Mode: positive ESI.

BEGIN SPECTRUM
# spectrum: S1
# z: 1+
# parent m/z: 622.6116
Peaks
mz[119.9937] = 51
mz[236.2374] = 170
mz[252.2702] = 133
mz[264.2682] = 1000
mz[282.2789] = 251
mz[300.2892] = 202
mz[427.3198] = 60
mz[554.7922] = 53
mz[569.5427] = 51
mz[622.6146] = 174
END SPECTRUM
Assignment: Head-group and chain ions give ceramide: Cer 18:1;O2/22:0, C40H79NO3, [M+H]+. Elutes at 1472 s.
Assigned peaks: 622.6146 C40H80NO3+ (precursor); 300.2892 C18H38NO2+; 282.2789 C18H36NO+; 264.2682 C18H34N+; 236.2374 C16H30N+

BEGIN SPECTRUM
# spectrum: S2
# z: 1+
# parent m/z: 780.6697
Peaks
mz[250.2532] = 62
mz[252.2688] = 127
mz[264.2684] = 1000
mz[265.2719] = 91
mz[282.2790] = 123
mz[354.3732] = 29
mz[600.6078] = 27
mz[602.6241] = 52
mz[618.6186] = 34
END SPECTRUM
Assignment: Likely formula C47H91NO8 ([M+H-H2O]+, ion C47H90NO7+). Likely class: Sphingolipids. Estimated probability 0.99. Elutes at 1440 s.
Assigned peaks: 602.6241 C41H80NO+; 282.2790 C18H36NO+; 264.2684 C18H34N+; 252.2688 C17H34N+; 250.2532 C17H32N+

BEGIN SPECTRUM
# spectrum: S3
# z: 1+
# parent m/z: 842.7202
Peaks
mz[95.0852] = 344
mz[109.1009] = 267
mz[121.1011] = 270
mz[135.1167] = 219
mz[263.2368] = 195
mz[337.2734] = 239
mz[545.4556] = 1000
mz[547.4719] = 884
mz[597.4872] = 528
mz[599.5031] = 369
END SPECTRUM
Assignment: Level 3: TG 50:5 | C53H92O6 | [M+NH4]+. Elutes at 1584 s.
Assigned peaks: 599.5031 C39H67O4+; 597.4872 C39H65O4+; 547.4719 C35H63O4+; 545.4556 C35H61O4+; 337.2734 C21H37O3+; 263.2368 C18H31O+; 135.1167 C10H15+; 121.1011 C9H13+; 109.1009 C8H13+; 95.0852 C7H11+

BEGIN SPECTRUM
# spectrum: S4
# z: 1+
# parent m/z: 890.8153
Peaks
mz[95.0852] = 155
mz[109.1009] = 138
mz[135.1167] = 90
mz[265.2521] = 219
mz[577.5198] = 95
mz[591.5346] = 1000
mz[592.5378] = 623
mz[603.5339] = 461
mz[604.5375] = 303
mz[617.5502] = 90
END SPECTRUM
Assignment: triacylglycerol; TG 53:2; C56H104O6; [M+NH4]+. Elutes at 1705 s.
Assigned peaks: 617.5502 C40H73O4+; 603.5339 C39H71O4+; 591.5346 C38H71O4+; 577.5198 C37H69O4+; 265.2521 C18H33O+; 135.1167 C10H15+; 109.1009 C8H13+; 95.0852 C7H11+

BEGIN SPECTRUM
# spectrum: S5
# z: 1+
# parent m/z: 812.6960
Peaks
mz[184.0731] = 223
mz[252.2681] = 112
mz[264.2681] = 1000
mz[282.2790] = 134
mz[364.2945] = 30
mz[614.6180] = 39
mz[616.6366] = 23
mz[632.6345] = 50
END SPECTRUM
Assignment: Level 3: HexCer 18:1;O2/24:0 | C48H93NO8 | [M+H]+. Elutes at 1467 s.
Assigned peaks: 632.6345 C42H82NO2+; 282.2790 C18H36NO+; 264.2681 C18H34N+; 252.2681 C17H34N+

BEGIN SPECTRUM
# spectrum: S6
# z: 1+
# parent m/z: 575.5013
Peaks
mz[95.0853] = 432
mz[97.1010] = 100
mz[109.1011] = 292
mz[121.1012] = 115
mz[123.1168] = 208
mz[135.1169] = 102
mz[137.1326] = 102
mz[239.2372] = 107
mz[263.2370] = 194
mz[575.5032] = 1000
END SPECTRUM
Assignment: Likely formula C37H68O5 ([M+H-H2O]+, ion C37H67O4+). Likely class: Glycerolipids. Estimated probability 0.95. Elutes at 1640 s.
Assigned peaks: 575.5032 C37H67O4+ (precursor); 263.2370 C18H31O+; 239.2372 C16H31O+; 137.1326 C10H17+; 135.1169 C10H15+; 123.1168 C9H15+; 121.1012 C9H13+; 109.1011 C8H13+; 97.1010 C7H13+; 95.0853 C7H11+

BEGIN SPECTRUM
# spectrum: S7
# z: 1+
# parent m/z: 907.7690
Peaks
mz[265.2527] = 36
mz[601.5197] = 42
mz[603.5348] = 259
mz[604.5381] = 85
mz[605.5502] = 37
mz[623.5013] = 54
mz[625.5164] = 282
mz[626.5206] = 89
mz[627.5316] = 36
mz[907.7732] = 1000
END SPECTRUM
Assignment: Likely formula C57H104O6 ([M+Na]+, ion C57H104NaO6+). Likely class: Glycerolipids. Estimated probability 0.98. Elutes at 1696 s.
Assigned peaks: 907.7732 C57H104NaO6+ (precursor); 627.5316 C39H72NaO4+; 623.5013 C39H68NaO4+; 605.5502 C39H73O4+; 603.5348 C39H71O4+; 601.5197 C39H69O4+; 265.2527 C18H33O+

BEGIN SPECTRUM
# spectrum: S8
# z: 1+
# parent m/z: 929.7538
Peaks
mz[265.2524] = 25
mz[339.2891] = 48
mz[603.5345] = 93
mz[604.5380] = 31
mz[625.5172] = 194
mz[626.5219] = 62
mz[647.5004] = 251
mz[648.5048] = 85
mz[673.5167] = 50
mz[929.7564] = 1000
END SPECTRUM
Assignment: Tentative composition C59H102NaO6+. Elutes at 1657 s.
Assigned peaks: 929.7564 C59H102NaO6+ (precursor); 673.5167 C43H70NaO4+; 603.5345 C39H71O4+; 339.2891 C21H39O3+; 265.2524 C18H33O+

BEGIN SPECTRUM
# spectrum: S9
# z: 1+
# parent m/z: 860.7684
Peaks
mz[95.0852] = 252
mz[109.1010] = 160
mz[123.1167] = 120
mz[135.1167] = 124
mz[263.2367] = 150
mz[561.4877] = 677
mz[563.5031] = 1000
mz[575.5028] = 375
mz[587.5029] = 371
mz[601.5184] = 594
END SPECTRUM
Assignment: Lipid: TG 51:3 (C54H98O6, [M+NH4]+). Elutes at 1652 s.
Assigned peaks: 601.5184 C39H69O4+; 587.5029 C38H67O4+; 575.5028 C37H67O4+; 563.5031 C36H67O4+; 561.4877 C36H65O4+; 263.2367 C18H31O+; 135.1167 C10H15+; 123.1167 C9H15+; 109.1010 C8H13+; 95.0852 C7H11+

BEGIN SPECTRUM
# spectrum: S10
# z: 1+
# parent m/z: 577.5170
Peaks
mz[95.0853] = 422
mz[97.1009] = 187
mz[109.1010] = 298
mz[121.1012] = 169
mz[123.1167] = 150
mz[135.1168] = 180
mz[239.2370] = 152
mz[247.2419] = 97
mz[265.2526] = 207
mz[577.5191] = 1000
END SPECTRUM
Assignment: Ion formula C37H69O4+; adduct and structure open. Likely class: Glycerolipids. Estimated probability 1.00. Elutes at 1690 s.
Assigned peaks: 577.5191 C37H69O4+ (precursor); 265.2526 C18H33O+; 247.2419 C18H31+; 239.2370 C16H31O+; 135.1168 C10H15+; 123.1167 C9H15+; 121.1012 C9H13+; 109.1010 C8H13+; 97.1009 C7H13+; 95.0853 C7H11+

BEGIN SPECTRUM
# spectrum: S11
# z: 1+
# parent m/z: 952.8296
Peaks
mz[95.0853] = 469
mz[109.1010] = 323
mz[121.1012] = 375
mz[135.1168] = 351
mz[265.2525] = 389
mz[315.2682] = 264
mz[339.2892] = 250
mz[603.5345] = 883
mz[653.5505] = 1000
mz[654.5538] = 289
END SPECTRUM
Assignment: [M+NH4]+ of TG 58:6, C61H106O6 (rule-based lipid annotation). Sum composition; the individual chains are not resolved. Elutes at 1680 s.
Assigned peaks: 653.5505 C43H73O4+; 603.5345 C39H71O4+; 339.2892 C21H39O3+; 315.2682 C22H35O+; 265.2525 C18H33O+; 135.1168 C10H15+; 121.1012 C9H13+; 109.1010 C8H13+; 95.0853 C7H11+

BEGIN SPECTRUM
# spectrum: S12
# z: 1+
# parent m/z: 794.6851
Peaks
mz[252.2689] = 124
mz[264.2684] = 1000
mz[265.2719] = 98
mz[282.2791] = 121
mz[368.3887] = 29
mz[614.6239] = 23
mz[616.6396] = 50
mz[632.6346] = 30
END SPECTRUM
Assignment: Likely formula C48H93NO8 ([M+H-H2O]+, ion C48H92NO7+). Likely class: Sphingolipids. Estimated probability 0.99. Elutes at 1466 s.
Assigned peaks: 616.6396 C42H82NO+; 282.2791 C18H36NO+; 264.2684 C18H34N+; 252.2689 C17H34N+

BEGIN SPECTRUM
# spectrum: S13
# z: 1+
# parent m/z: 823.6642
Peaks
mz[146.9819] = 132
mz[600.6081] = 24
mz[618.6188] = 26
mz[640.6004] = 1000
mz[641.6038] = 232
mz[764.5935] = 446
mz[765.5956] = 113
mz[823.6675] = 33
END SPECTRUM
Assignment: Likely formula C46H93N2O6P ([M+Na]+, ion C46H93N2NaO6P+). Likely class: Sphingolipids. Estimated probability 0.91. Elutes at 1425 s.
Assigned peaks: 823.6675 C46H93N2NaO6P+ (precursor); 764.5935 C43H84NNaO6P+ (loss of C3H9N); 146.9819 C2H5NaO4P+

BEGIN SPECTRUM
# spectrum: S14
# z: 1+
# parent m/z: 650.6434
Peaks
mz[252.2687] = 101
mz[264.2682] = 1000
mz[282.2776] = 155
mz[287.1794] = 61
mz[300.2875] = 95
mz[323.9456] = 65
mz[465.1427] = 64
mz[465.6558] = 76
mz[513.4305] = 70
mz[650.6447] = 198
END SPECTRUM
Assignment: ceramide; Cer 18:1;O2/24:0; C42H83NO3; [M+H]+. Elutes at 1520 s.
Assigned peaks: 650.6447 C42H84NO3+ (precursor); 264.2682 C18H34N+; 252.2687 C17H34N+

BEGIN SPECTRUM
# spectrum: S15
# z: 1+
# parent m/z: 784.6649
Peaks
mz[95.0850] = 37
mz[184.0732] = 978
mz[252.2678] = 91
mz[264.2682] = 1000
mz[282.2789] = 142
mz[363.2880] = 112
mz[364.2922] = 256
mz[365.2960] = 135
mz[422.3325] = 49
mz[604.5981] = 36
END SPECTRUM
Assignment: Fragments are those of a hexosylceramide. Mass fits HexCer 18:1;O2/22:0, C46H89NO8, as [M+H]+. Elutes at 1413 s.
Assigned peaks: 363.2880 C23H39O3+; 282.2789 C18H36NO+; 264.2682 C18H34N+; 252.2678 C17H34N+

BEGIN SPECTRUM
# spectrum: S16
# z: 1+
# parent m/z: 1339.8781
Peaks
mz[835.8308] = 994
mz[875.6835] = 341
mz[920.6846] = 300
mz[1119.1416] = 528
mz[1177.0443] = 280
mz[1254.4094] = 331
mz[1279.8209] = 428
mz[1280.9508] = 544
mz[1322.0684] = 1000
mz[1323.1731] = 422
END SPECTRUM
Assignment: Unknown. Elutes at 1408 s.

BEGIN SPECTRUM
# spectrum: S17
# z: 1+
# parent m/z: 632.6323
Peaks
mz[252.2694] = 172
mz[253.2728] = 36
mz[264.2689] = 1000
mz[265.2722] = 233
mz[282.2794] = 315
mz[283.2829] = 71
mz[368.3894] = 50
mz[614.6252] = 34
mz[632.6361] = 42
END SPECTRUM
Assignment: Cer 18:1;O2/24:0, C42H83NO3, [M+H-H2O]+; ceramide by its class-specific fragments. Elutes at 1519 s.
Assigned peaks: 632.6361 C42H82NO2+ (precursor); 368.3894 C24H50NO+; 282.2794 C18H36NO+; 264.2689 C18H34N+

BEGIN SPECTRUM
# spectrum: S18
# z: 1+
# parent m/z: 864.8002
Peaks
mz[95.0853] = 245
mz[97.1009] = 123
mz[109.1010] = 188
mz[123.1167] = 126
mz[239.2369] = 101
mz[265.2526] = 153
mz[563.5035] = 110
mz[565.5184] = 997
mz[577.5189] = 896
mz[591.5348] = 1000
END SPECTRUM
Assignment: Level 3: TG 51:1 | C54H102O6 | [M+NH4]+. Elutes at 1706 s.
Assigned peaks: 591.5348 C38H71O4+; 577.5189 C37H69O4+; 565.5184 C36H69O4+; 563.5035 C36H67O4+; 265.2526 C18H33O+; 239.2369 C16H31O+; 123.1167 C9H15+; 109.1010 C8H13+; 97.1009 C7H13+; 95.0853 C7H11+

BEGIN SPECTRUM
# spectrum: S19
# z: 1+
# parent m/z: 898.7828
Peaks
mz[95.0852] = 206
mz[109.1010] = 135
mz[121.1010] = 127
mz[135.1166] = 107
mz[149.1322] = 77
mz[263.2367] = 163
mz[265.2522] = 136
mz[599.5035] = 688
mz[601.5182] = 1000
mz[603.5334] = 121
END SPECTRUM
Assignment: triacylglycerol; TG 54:5; C57H100O6; [M+NH4]+. Elutes at 1643 s.
Assigned peaks: 603.5334 C39H71O4+; 601.5182 C39H69O4+; 599.5035 C39H67O4+; 265.2522 C18H33O+; 263.2367 C18H31O+; 149.1322 C11H17+; 135.1166 C10H15+; 121.1010 C9H13+; 109.1010 C8H13+; 95.0852 C7H11+

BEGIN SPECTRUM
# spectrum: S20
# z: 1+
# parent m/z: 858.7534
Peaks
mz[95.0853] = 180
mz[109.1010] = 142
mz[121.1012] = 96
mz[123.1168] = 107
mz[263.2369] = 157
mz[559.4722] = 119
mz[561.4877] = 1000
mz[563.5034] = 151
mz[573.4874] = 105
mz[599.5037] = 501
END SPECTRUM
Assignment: Level 3: TG 51:4 | C54H96O6 | [M+NH4]+. Elutes at 1626 s.
Assigned peaks: 599.5037 C39H67O4+; 573.4874 C37H65O4+; 563.5034 C36H67O4+; 561.4877 C36H65O4+; 559.4722 C36H63O4+; 263.2369 C18H31O+; 123.1168 C9H15+; 121.1012 C9H13+; 109.1010 C8H13+; 95.0853 C7H11+

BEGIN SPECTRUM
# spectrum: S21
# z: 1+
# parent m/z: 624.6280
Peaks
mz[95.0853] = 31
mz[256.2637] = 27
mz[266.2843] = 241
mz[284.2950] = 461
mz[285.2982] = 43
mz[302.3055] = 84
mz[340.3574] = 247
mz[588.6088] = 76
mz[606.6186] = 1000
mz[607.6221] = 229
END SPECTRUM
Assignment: [M+H]+ of Cer 40:0;O2, C40H81NO3; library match, given at the level the spectrum supports. Belongs to ceramide. Elutes at 1488 s.
Assigned peaks: 606.6186 C40H80NO2+ (loss of H2O); 588.6088 C40H78NO+ (loss of 2 H2O); 340.3574 C22H46NO+; 302.3055 C18H40NO2+; 284.2950 C18H38NO+; 266.2843 C18H36N+; 256.2637 C16H34NO+; 95.0853 C7H11+

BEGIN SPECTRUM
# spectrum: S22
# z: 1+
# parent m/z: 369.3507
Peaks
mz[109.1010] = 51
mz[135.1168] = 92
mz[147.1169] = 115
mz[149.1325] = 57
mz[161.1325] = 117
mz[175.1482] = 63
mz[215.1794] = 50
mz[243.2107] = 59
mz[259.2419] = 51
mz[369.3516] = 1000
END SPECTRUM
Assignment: Ion formula C27H45+; adduct and structure open. Likely class: Steroids and steroid derivatives. Estimated probability 1.00. Elutes at 1517 s.
Assigned peaks: 369.3516 C27H45+ (precursor); 259.2419 C19H31+; 243.2107 C18H27+; 215.1794 C16H23+; 175.1482 C13H19+; 161.1325 C12H17+; 149.1325 C11H17+; 147.1169 C11H15+; 135.1168 C10H15+; 109.1010 C8H13+

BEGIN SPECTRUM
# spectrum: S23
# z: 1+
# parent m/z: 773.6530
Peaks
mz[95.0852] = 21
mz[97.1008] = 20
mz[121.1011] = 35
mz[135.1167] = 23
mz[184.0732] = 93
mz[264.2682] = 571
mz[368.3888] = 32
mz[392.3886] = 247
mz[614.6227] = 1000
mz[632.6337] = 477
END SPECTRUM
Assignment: Ion formula C44H90N2O6P+; adduct and structure open. Likely class: Organic phosphoric acids and derivatives. Estimated probability 1.00. Elutes at 1465 s.
Assigned peaks: 632.6337 C42H82NO2+; 614.6227 C42H80NO+; 392.3886 C26H50NO+; 264.2682 C18H34N+; 184.0732 C5H15NO4P+

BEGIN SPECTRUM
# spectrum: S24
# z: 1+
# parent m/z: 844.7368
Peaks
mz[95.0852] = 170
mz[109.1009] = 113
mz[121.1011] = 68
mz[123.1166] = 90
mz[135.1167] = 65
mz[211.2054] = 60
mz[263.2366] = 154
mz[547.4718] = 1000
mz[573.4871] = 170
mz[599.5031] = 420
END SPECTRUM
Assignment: Level 3: TG 50:4 | C53H94O6 | [M+NH4]+. Elutes at 1606 s.
Assigned peaks: 599.5031 C39H67O4+; 573.4871 C37H65O4+; 547.4718 C35H63O4+; 263.2366 C18H31O+; 211.2054 C14H27O+; 135.1167 C10H15+; 123.1166 C9H15+; 121.1011 C9H13+; 109.1009 C8H13+; 95.0852 C7H11+

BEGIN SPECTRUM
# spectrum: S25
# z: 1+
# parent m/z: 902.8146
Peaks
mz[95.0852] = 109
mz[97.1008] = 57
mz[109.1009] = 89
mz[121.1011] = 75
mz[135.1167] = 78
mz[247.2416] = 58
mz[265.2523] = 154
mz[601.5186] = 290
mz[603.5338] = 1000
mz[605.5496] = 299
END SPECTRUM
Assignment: Lipid: TG 54:3 (C57H104O6, [M+NH4]+). Sum composition; the individual chains are not resolved. Elutes at 1699 s.
Assigned peaks: 605.5496 C39H73O4+; 603.5338 C39H71O4+; 601.5186 C39H69O4+; 265.2523 C18H33O+; 247.2416 C18H31+; 135.1167 C10H15+; 121.1011 C9H13+; 109.1009 C8H13+; 97.1008 C7H13+; 95.0852 C7H11+

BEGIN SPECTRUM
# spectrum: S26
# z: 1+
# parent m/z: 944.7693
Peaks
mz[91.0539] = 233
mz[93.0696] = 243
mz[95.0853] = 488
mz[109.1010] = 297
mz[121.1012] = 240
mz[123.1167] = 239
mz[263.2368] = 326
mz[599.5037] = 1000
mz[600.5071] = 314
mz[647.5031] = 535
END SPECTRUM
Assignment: Lipid: TG 58:10 (C61H98O6, [M+NH4]+). Elutes at 1591 s.
Assigned peaks: 647.5031 C43H67O4+; 599.5037 C39H67O4+; 263.2368 C18H31O+; 123.1167 C9H15+; 121.1012 C9H13+; 109.1010 C8H13+; 95.0853 C7H11+; 93.0696 C7H9+; 91.0539 C7H7+

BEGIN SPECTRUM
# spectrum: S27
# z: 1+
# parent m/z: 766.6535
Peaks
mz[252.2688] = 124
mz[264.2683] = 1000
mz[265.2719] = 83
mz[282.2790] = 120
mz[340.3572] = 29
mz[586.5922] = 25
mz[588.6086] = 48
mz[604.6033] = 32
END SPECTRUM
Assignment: Likely formula C46H89NO8 ([M+H-H2O]+, ion C46H88NO7+). Likely class: Sphingolipids. Estimated probability 0.99. Elutes at 1411 s.
Assigned peaks: 588.6086 C40H78NO+; 282.2790 C18H36NO+; 264.2683 C18H34N+; 252.2688 C17H34N+

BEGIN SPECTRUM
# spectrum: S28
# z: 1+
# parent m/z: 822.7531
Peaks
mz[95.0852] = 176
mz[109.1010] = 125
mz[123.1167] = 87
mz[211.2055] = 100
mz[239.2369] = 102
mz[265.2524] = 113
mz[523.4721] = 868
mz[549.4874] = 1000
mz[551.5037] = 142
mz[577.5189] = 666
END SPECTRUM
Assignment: Level 3: TG 48:1 | C51H96O6 | [M+NH4]+. Elutes at 1663 s.
Assigned peaks: 577.5189 C37H69O4+; 551.5037 C35H67O4+; 549.4874 C35H65O4+; 523.4721 C33H63O4+; 265.2524 C18H33O+; 239.2369 C16H31O+; 211.2055 C14H27O+; 123.1167 C9H15+; 109.1010 C8H13+; 95.0852 C7H11+

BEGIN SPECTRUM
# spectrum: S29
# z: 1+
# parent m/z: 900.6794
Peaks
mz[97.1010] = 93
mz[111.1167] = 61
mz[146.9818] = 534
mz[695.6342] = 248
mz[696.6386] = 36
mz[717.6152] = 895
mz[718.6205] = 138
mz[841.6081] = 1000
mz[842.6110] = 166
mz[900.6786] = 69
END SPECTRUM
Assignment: Likely formula C52H96NO7P ([M+Na]+, ion C52H96NNaO7P+). Likely class: Glycerophospholipids. Estimated probability 0.96. Elutes at 1436 s.
Assigned peaks: 900.6786 C52H96NNaO7P+ (precursor); 841.6081 C49H87NaO7P+ (loss of C3H9N); 695.6342 C47H83O3+; 146.9818 C2H5NaO4P+; 111.1167 C8H15+; 97.1010 C7H13+

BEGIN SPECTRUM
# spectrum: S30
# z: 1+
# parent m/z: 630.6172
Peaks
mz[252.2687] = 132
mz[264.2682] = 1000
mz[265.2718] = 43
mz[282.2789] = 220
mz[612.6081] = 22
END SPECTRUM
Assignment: Ion formula C42H80NO2+; adduct and structure open. Likely class: Sphingolipids. Estimated probability 1.00. Elutes at 1467 s.
Assigned peaks: 282.2789 C18H36NO+; 264.2682 C18H34N+; 252.2687 C17H34N+

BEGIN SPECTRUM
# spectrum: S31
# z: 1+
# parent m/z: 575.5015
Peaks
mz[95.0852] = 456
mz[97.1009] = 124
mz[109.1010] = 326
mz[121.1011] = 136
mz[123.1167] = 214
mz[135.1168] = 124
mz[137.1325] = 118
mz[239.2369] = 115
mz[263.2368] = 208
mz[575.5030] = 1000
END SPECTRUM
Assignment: Ion formula C37H67O4+; adduct and structure open. Likely class: Glycerolipids. Estimated probability 0.99. Elutes at 1666 s.
Assigned peaks: 575.5030 C37H67O4+ (precursor); 263.2368 C18H31O+; 239.2369 C16H31O+; 137.1325 C10H17+; 135.1168 C10H15+; 123.1167 C9H15+; 121.1011 C9H13+; 109.1010 C8H13+; 97.1009 C7H13+; 95.0852 C7H11+

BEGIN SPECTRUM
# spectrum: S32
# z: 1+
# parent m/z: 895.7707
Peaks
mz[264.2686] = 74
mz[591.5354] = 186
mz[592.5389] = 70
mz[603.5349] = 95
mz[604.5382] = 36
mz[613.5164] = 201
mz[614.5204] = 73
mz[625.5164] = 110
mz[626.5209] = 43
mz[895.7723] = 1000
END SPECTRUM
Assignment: Likely formula C56H104O6 ([M+Na]+, ion C56H104NaO6+). Likely class: Glycerolipids. Estimated probability 0.99. Elutes at 1708 s.
Assigned peaks: 895.7723 C56H104NaO6+ (precursor); 625.5164 C39H70NaO4+; 603.5349 C39H71O4+; 591.5354 C38H71O4+

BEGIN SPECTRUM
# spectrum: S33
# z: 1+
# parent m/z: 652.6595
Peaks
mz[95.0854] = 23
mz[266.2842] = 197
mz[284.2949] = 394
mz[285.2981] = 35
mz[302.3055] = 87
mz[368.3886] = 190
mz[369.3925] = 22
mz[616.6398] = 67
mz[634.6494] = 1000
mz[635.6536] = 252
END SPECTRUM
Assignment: Lipid Cer 42:0;O2 (C42H85NO3, [M+H]+), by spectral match. Class: ceramide. Elutes at 1534 s.
Assigned peaks: 634.6494 C42H84NO2+ (loss of H2O); 616.6398 C42H82NO+ (loss of 2 H2O); 368.3886 C24H50NO+; 302.3055 C18H40NO2+; 284.2949 C18H38NO+; 266.2842 C18H36N+; 95.0854 C7H11+

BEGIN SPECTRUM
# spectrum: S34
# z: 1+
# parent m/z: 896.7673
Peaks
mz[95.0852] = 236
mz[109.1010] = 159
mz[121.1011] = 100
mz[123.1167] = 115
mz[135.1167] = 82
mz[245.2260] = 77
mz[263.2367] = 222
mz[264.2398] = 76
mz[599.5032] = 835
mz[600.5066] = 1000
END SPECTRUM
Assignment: triacylglycerol; TG 54:6; C57H98O6; [M+NH4]+. Elutes at 1612 s.
Assigned peaks: 599.5032 C39H67O4+; 263.2367 C18H31O+; 245.2260 C18H29+; 135.1167 C10H15+; 123.1167 C9H15+; 121.1011 C9H13+; 109.1010 C8H13+; 95.0852 C7H11+

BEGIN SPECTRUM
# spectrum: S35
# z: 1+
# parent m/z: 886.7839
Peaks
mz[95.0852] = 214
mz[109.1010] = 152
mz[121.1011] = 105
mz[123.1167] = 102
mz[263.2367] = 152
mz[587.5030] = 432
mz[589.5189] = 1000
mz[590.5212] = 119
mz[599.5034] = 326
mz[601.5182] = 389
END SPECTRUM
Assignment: [M+NH4]+ of TG 53:4, C56H100O6 (rule-based lipid annotation). Elutes at 1654 s.
Assigned peaks: 601.5182 C39H69O4+; 599.5034 C39H67O4+; 589.5189 C38H69O4+; 587.5030 C38H67O4+; 263.2367 C18H31O+; 123.1167 C9H15+; 121.1011 C9H13+; 109.1010 C8H13+; 95.0852 C7H11+

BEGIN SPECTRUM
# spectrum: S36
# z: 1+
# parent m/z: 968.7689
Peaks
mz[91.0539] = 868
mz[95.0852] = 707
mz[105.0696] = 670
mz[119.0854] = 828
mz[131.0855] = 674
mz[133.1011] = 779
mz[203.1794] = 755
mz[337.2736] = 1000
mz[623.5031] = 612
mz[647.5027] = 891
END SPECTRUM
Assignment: Lipid: TG 60:12 (C63H98O6, [M+NH4]+). Elutes at 1583 s.
Assigned peaks: 647.5027 C43H67O4+; 623.5031 C41H67O4+; 337.2736 C21H37O3+; 203.1794 C15H23+; 133.1011 C10H13+; 131.0855 C10H11+; 119.0854 C9H11+; 105.0696 C8H9+; 95.0852 C7H11+; 91.0539 C7H7+

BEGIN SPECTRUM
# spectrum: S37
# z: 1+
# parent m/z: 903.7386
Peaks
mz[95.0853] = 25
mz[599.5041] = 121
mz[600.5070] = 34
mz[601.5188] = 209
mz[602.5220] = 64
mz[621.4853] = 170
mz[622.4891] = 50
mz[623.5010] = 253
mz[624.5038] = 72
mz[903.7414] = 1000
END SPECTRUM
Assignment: Likely formula C57H100O6 ([M+Na]+, ion C57H100NaO6+). Likely class: Glycerolipids. Estimated probability 0.99. Elutes at 1641 s.
Assigned peaks: 903.7414 C57H100NaO6+ (precursor); 601.5188 C39H69O4+; 599.5041 C39H67O4+; 95.0853 C7H11+

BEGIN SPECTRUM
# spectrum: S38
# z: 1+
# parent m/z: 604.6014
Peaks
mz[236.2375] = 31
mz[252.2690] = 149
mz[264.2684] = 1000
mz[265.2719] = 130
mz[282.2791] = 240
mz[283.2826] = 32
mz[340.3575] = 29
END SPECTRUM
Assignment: [M+H-H2O]+ of Cer 18:1;O2/22:0, C40H79NO3 (rule-based lipid annotation). Elutes at 1470 s.
Assigned peaks: 282.2791 C18H36NO+; 264.2684 C18H34N+; 252.2690 C17H34N+

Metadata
Organism: Homo sapiens
MS platform: LTQ Velos ETD
Method: LC-MS/MS lipidomics, positive mode
Material: blood plasma
Dataset: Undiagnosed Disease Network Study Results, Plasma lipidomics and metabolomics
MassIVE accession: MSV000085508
